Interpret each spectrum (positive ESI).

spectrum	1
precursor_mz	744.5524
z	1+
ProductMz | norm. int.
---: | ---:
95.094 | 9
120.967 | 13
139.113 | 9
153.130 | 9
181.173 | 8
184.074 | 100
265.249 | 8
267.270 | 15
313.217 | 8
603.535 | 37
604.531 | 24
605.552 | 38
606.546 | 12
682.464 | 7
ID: Peaks explained: 605.552 C39H73O4+, 604.531 C38H70NO4+, 603.535 C39H71O4+, 184.074 C5H15NO4P+. Composition C41H79NO8P+; not identified further. Elutes at 527 s.

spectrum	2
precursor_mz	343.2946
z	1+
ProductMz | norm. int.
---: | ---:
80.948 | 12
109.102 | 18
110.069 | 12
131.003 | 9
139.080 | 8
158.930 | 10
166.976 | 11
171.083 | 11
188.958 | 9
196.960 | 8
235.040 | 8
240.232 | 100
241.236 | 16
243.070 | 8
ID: Assigned ions: 240.232 C15H30NO+, 109.102 C8H13+. Composition C19H39N2O3+; not identified further. Elutes at 327 s.

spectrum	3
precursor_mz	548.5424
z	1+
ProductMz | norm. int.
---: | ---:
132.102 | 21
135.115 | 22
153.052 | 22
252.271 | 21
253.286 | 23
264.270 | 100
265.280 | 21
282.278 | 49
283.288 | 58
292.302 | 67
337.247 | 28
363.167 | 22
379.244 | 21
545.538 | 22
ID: Peaks explained: 292.302 C20H38N+, 282.278 C18H36NO+, 264.270 C18H34N+, 132.102 C6H14NO2+. Cer 36:1;O2, C36H71NO3, [M+H-H2O]+; ceramide by its class-specific fragments. Elutes at 662 s.

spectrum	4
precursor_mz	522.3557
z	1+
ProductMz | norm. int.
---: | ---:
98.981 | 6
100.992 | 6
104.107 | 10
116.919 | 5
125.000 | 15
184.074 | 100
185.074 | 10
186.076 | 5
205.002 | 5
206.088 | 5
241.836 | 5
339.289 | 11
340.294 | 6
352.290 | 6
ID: Assigned ions: 339.289 C21H39O3+, 184.074 C5H15NO4P+, 125.000 C2H6O4P+, 104.107 C5H14NO+. Fragments are those of a lysophosphatidylcholine. Mass fits LPC 18:1, C26H52NO7P, as [M+H]+. Elutes at 408 s.

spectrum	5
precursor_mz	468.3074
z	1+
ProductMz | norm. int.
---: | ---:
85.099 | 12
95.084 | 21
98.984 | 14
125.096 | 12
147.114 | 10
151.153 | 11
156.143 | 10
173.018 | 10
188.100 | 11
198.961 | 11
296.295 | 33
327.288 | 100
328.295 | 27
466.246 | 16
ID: Lipid: LPE 17:0 (C22H46NO7P, [M+H]+). Branching and the place of the chain on the backbone are not determined. Elutes at 421 s.

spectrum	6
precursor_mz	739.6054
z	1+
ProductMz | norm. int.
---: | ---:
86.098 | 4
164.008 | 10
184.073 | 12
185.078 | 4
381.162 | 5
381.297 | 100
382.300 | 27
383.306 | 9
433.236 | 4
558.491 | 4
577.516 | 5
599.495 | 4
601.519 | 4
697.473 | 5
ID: Composition C42H84NaO8+; not identified further. Elutes at 550 s.

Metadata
Source given for the study: Homo sapiens
MS platform: maXis
Preparation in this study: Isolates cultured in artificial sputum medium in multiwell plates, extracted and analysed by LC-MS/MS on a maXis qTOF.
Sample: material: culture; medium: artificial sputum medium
Study: CF Strains ASM Media
Tags: Cystic Fibrosis, isolates, pathogen
Accession: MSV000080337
